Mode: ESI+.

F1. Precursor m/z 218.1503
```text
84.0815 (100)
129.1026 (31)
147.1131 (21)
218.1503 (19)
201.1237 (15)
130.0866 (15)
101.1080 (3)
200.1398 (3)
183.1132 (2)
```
Composition C9H20N3O3+; not identified further. Likely class: Carboxylic acids and derivatives. RT = 0.5 min.
Peak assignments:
  218.1503 = C9H20N3O3+ (precursor)
  201.1237 = C9H17N2O3+
  147.1131 = C6H15N2O2+
  130.0866 = C6H12NO2+
  129.1026 = C6H13N2O+
  84.0815 = C5H10N+

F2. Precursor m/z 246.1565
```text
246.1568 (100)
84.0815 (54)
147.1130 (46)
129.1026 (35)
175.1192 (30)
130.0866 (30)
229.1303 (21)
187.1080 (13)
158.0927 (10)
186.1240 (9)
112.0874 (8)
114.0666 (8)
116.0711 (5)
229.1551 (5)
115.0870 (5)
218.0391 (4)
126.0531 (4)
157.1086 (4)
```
C9H20N5O3+; most likely C9H19N5O3 as [M+H]+. No structure assigned. Likely class: Carboxylic acids and derivatives. RT = 0.5 min.
Chance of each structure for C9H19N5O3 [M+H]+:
  alanylarginine, CC(N)C(=O)NC(CCCN=C(N)N)C(=O)O (0.08)
  Arginylalanine, CC(NC(=O)C(N)CCCNC(=N)N)C(=O)O (0.08)
  not listed (0.84)
Peak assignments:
  246.1568 = C9H20N5O3+ (precursor)
  229.1303 = C9H17N4O3+
  187.1080 = C8H15N2O3+
  186.1240 = C8H16N3O2+
  175.1192 = C6H15N4O2+
  158.0927 = C6H12N3O2+
  157.1086 = C6H13N4O+
  147.1130 = C6H15N2O2+
  130.0866 = C6H12NO2+
  129.1026 = C6H13N2O+
  116.0711 = C5H10NO2+
  115.0870 = C5H11N2O+
  114.0666 = C4H8N3O+
  112.0874 = C5H10N3+
  84.0815 = C5H10N+

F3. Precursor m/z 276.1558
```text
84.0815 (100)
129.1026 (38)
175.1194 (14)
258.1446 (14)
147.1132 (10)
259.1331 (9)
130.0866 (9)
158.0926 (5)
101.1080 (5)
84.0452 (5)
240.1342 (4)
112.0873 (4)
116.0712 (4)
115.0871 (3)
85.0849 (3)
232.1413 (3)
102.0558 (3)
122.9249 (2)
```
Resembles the [M+H]+ spectrum of Lysyl-serine (NCCCCC(N)C(=O)NC(CO)C(=O)O, m/z 234.1448); the precursor differs by +C2H2O. Formula C11H21N3O5, [M+H]+. The link is tentative. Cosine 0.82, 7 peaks. RT = 0.6 min.
Peak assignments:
  147.1132 = C6H15N2O2+
  130.0866 = C6H12NO2+
  129.1026 = C6H13N2O+
  101.1080 = C5H13N2+
  84.0815 = C5H10N+

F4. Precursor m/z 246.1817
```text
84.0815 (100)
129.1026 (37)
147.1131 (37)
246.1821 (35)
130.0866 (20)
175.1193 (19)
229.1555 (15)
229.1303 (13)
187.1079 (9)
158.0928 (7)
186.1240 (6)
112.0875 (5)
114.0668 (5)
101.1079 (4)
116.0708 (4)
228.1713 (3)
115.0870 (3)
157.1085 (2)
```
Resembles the [M+H]+ spectrum of C4:0 N-Acyl Lysine (CCCC(=O)NCCCCC(N)C(=O)O, m/z 217.1547); the precursor differs by +CH3N. So [M+H]+ of C11H23N3O3. The formula is firmer than the structure. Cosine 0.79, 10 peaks. RT = 0.6 min.
Peak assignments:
  246.1821 = C11H24N3O3+ (precursor)
  229.1555 = C11H21N2O3+
  228.1713 = C11H22N3O2+
  147.1131 = C6H15N2O2+
  130.0866 = C6H12NO2+
  129.1026 = C6H13N2O+
  101.1079 = C5H13N2+
  84.0815 = C5H10N+

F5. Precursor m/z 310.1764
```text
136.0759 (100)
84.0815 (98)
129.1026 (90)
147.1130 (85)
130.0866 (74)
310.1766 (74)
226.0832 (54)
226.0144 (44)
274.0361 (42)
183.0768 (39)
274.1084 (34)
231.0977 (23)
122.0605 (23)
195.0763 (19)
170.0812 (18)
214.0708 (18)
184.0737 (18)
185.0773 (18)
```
C15H24N3O4+; most likely C15H23N3O4 as [M+H]+. No structure assigned. Likely class: Carboxylic acids and derivatives. RT = 0.6 min.
Chance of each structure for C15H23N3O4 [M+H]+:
  tyrosyllysine, NCCCCC(NC(=O)C(N)Cc1ccc(O)cc1)C(=O)O (0.45)
  H-Lys-Tyr-OH, NCCCCC(N)C(=O)NC(Cc1ccc(O)cc1)C(=O)O (0.06)
  not listed (0.49)
Peak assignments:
  310.1766 = C15H24N3O4+ (precursor)
  226.0832 = C9H12N3O4+
  184.0737 = C9H12O4+•
  183.0768 = C8H11N2O3+
  170.0812 = C8H12NO3+
  147.1130 = C6H15N2O2+
  136.0759 = C8H10NO+
  130.0866 = C6H12NO2+
  129.1026 = C6H13N2O+
  122.0605 = C7H8NO+
  84.0815 = C5H10N+

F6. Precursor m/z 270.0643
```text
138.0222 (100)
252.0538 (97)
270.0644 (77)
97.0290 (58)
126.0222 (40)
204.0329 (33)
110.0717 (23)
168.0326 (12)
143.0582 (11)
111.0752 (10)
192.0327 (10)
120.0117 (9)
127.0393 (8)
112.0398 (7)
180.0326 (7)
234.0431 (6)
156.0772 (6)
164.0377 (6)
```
Composition C8H16NO7S+; not identified further. Likely class: Organic sulfonic acids and derivatives. RT = 0.6 min.
Peak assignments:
  270.0644 = C8H16NO7S+ (precursor)
  252.0538 = C8H14NO6S+
  204.0329 = C7H10NO4S+
  192.0327 = C6H10NO4S+
  180.0326 = C5H10NO4S+
  168.0326 = C4H10NO4S+
  164.0377 = C5H10NO3S+
  138.0222 = C3H8NO3S+
  127.0393 = C6H7O3+
  126.0222 = C2H8NO3S+
  120.0117 = C3H6NO2S+
  112.0398 = C5H6NO2+
  97.0290 = C5H5O2+

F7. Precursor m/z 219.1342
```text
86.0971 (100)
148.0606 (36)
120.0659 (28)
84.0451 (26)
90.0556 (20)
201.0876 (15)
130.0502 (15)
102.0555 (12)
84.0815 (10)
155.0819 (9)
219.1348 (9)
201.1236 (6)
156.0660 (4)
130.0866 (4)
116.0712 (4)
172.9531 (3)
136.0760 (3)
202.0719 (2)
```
Composition C9H19N2O4+; not identified further. Likely class: Carboxylic acids and derivatives. RT = 0.6 min.
Peak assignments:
  219.1348 = C9H19N2O4+ (precursor)
  201.1236 = C9H17N2O3+
  156.0660 = C7H10NO3+
  155.0819 = C7H11N2O2+
  148.0606 = C5H10NO4+
  130.0866 = C6H12NO2+
  130.0502 = C5H8NO3+
  120.0659 = C4H10NO3+
  102.0555 = C4H8NO2+
  90.0556 = C3H8NO2+
  86.0971 = C5H12N+
  84.0815 = C5H10N+
  84.0451 = C4H6NO+

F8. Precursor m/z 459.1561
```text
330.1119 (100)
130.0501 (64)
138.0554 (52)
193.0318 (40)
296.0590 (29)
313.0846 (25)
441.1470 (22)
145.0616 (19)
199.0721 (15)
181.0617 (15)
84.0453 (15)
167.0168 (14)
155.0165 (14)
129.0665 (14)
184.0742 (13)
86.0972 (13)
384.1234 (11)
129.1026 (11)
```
C18H27N4O8S+; most likely C18H26N4O8S as [M+H]+. No structure assigned. Likely class: Carboxylic acids and derivatives. RT = 0.7 min.
Peak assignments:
  441.1470 = C18H25N4O7S+
  384.1234 = C16H22N3O6S+
  296.0590 = C11H12N4O4S+•
  199.0721 = C8H11N2O4+
  193.0318 = C10H9O2S+
  181.0617 = C8H9N2O3+
  167.0168 = C8H7O2S+
  155.0165 = C7H7O2S+
  145.0616 = C5H9N2O3+
  138.0554 = C7H8NO2+
  130.0501 = C5H8NO3+
  129.1026 = C6H13N2O+
  129.0665 = C5H9N2O2+
  86.0972 = C5H12N+
  84.0453 = C4H6NO+

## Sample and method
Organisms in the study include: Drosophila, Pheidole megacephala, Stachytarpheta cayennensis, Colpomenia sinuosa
Instrument: Q Exactive
Run details: latitude and longitude as deposited: 21.64 N, 158.05 W; method: C18 reverse phase, positive mode, Q Exactive; material: insect; extract: methanol-water (4:1)
Title: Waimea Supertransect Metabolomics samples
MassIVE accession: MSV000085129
